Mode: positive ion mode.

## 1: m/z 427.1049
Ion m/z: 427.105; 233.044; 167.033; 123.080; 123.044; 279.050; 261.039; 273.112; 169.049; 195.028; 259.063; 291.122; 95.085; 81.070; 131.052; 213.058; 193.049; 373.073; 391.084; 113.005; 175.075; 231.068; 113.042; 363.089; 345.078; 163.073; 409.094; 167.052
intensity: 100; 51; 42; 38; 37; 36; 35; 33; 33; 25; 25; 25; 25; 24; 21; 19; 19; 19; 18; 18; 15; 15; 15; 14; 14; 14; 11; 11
Main product ions: 233.044 C12H9O5+, 167.033 C8H7O4+, 123.080 C8H11O+, 123.044 C7H7O2+. The ion is C19H23O9S+. Confidence 0.99. Retention 217 s.

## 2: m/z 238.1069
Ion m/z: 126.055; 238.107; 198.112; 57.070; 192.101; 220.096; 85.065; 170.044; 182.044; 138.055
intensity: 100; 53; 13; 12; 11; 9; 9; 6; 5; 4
Fragments: 220.096 C12H14NO3+, 192.101 C11H14NO2+, 170.044 C7H8NO4+, 126.055 C6H8NO2+, 85.065 C5H9O+, 57.070 C4H9+. Likely formula C12H15NO4 ([M+H]+, ion C12H16NO4+). Confidence 0.87. Retention 213 s.
Ranked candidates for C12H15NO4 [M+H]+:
CC1=CC(=O)C2(OC2C(=O)CC(C)C)C(=O)N1: 0.24
Fruit rot toxin A, CCC(C)C(=O)C1OC12C(=O)C=C(C)N=C2O: 0.14
Isoflavipucine, Cc1cc2c(c(O)n1)OC(C(=O)CC(C)C)O2: 0.08
other: 0.54

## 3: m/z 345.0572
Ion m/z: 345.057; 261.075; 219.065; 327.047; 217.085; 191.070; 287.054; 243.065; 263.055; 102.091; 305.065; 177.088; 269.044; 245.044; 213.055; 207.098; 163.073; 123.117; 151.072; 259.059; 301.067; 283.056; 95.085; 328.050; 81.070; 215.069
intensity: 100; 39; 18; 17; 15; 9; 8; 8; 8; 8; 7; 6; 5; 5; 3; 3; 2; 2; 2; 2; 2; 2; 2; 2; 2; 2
Likely formula C15H14O8 ([M+Na]+, ion C15H14NaO8+). Confidence 0.72. Retention 213 s.
Ranked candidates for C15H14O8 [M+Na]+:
COc1cc(O)c(C(=O)O)c(C2=CC(=O)OC2(C)CC(=O)O)c1: 0.27
Altenuic acid IV, COc1cc(O)c(C(=O)O)c(C(=CC(=O)O)C(C)=CC(=O)O)c1: 0.12
COc1cc(O)c2c(c1)C(=CC(=O)O)C(C)(CC(=O)O)OC2=O: 0.03
other: 0.58

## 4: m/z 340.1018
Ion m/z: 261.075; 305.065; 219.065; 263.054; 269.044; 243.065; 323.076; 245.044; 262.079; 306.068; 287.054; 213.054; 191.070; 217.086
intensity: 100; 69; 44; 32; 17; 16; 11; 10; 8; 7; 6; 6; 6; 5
The ion is C15H18NO8+. Confidence 1.00. Retention 213 s.

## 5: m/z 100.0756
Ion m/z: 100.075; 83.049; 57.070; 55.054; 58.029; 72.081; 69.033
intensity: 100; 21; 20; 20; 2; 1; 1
The ion is C5H10NO+. Confidence 1.00. Retention 217 s.

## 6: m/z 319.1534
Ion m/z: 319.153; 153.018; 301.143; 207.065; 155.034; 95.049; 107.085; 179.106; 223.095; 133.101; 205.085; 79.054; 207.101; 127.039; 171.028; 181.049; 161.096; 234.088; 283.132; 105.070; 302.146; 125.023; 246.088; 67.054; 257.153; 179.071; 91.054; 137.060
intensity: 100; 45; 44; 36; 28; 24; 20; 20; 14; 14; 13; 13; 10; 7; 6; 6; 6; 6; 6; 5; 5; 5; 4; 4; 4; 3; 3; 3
The ion is C18H23O5+. Confidence 1.00. Retention 217 s.

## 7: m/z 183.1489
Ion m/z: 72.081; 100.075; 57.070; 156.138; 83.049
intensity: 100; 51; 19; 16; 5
The ion is C10H19N2O+. Confidence 1.00. Retention 212 s.

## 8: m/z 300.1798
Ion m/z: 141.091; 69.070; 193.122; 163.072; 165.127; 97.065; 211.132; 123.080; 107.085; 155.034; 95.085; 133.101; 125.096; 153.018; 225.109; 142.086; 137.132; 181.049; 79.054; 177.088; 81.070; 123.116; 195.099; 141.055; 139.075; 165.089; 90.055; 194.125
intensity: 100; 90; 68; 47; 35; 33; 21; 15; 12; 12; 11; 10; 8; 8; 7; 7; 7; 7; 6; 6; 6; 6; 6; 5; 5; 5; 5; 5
The ion is C15H26NO5+. Confidence 1.00. Retention 219 s.

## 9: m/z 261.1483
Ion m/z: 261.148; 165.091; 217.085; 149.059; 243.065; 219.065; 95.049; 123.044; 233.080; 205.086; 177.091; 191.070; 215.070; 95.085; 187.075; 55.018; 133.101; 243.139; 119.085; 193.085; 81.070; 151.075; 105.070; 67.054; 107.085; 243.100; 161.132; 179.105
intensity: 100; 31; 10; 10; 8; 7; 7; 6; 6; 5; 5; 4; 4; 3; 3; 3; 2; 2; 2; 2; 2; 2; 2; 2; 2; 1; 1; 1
The ion is C16H21O3+. Confidence 0.99. Retention 222 s.

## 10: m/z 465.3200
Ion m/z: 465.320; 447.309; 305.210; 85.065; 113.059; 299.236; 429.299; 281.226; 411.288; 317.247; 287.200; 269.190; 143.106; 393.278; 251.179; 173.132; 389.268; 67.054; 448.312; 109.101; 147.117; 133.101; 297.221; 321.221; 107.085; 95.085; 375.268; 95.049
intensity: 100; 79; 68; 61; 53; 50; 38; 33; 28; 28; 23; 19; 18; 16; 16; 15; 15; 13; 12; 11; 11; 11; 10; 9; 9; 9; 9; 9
The ion is C27H45O6+. Class: Steroids and steroid derivatives. Confidence 1.00. Retention 220 s.

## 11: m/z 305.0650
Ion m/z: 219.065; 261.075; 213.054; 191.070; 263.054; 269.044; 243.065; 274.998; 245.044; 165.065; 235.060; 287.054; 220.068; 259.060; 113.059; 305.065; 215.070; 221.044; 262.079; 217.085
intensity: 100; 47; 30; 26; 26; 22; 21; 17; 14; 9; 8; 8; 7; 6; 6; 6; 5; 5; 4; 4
The ion is C15H13O7+. Confidence 1.00. Retention 213 s.

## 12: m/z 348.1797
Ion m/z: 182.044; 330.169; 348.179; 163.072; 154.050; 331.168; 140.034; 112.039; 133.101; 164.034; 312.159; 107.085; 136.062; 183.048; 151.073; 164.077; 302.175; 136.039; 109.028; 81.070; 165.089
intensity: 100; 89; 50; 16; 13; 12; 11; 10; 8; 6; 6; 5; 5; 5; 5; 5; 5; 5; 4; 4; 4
Likely formula C19H25NO5 ([M+H]+, ion C19H26NO5+). Confidence 0.97. Retention 219 s.

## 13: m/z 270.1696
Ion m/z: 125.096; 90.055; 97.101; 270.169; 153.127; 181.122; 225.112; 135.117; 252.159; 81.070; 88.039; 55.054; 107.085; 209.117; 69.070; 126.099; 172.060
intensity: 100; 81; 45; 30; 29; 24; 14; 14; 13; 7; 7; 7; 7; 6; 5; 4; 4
Peaks explained: 225.112 C12H17O4+, 181.122 C11H17O2+, 153.127 C10H17O+, 125.096 C8H13O+, 97.101 C7H13+, 90.055 C3H8NO2+. The ion is C14H24NO4+. Class: Carboxylic acids and derivatives. Confidence 0.98. Retention 218 s.

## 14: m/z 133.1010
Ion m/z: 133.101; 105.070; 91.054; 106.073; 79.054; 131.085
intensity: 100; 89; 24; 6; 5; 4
Fragment formulas: 105.070 C8H9+, 91.054 C7H7+. The ion is C10H13+. Confidence 1.00. Retention 219 s.

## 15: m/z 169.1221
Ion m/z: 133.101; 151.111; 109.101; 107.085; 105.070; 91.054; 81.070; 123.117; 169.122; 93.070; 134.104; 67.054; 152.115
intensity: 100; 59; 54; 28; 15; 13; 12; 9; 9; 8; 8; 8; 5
The ion is C10H17O2+. Class: Lactones. Confidence 1.00. Retention 218 s.

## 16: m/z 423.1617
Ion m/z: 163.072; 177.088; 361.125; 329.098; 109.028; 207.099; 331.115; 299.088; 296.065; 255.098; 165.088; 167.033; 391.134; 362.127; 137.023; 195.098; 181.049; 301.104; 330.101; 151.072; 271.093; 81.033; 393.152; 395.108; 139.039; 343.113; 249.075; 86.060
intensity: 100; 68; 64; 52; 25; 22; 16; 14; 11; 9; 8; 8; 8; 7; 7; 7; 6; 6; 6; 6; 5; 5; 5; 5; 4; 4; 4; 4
Unknown. Retention 220 s.

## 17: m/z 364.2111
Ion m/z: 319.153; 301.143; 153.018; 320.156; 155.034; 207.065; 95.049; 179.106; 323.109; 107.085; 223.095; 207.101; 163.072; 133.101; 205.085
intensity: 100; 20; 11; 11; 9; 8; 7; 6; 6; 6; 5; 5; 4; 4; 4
Peaks explained: 319.153 C18H23O5+, 301.143 C18H21O4+, 207.065 C11H11O4+, 155.034 C7H7O4+, 153.018 C7H5O4+, 95.049 C6H7O+. The ion is C20H30NO5+. Confidence 0.98. Retention 219 s.

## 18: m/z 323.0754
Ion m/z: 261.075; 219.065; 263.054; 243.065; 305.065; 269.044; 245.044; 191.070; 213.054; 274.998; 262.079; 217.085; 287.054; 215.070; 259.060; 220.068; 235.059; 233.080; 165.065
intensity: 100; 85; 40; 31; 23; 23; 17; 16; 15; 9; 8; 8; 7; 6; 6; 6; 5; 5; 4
Main product ions: 261.075 C14H13O5+, 219.065 C12H11O4+. The ion is C15H15O8+. Confidence 1.00. Retention 213 s.

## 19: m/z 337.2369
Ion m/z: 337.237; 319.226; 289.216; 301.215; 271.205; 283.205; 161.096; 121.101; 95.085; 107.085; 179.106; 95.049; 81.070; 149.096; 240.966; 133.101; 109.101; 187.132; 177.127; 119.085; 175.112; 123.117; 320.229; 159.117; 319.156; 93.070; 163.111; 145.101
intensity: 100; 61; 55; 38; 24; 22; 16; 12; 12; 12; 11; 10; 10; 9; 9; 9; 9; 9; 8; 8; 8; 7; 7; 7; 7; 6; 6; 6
The ion is C20H33O4+. Confidence 1.00. Retention 222 s.

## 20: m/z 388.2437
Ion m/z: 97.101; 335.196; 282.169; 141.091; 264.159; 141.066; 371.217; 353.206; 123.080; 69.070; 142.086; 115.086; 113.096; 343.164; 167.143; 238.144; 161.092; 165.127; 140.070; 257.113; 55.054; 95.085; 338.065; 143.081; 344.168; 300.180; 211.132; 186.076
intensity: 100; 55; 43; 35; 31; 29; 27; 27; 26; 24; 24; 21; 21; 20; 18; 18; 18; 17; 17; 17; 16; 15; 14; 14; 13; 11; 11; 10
Likely formula C18H30N2O6 ([M+NH4]+, ion C18H34N3O6+). Confidence 0.79. Retention 217 s.

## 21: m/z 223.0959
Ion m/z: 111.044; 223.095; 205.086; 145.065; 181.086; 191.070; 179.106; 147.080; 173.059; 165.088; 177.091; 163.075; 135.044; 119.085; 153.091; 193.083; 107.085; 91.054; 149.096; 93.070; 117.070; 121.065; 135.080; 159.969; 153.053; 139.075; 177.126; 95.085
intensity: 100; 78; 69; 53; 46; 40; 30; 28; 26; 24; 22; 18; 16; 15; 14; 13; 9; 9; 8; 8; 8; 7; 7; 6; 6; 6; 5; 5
The ion is C12H15O4+. Confidence 1.00. Retention 216 s.

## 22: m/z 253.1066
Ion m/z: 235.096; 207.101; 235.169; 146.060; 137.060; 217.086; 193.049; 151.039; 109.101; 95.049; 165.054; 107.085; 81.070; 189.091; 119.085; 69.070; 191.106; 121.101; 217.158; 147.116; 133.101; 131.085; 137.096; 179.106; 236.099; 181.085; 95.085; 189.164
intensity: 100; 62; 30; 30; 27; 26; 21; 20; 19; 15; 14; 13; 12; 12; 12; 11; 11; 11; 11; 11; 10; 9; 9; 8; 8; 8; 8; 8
Likely formula C13H16O5 ([M+H]+, ion C13H17O5+). Confidence 0.96. Retention 222 s.

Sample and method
Source: Alternaria
Mass spectrometer: Q Exactive
Method: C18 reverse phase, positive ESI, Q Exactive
Time: 3 weeks
Extract: ethyl acetate
Material: fungal culture extract
Study: Chemical and Genetic Fungal Diversity
MassIVE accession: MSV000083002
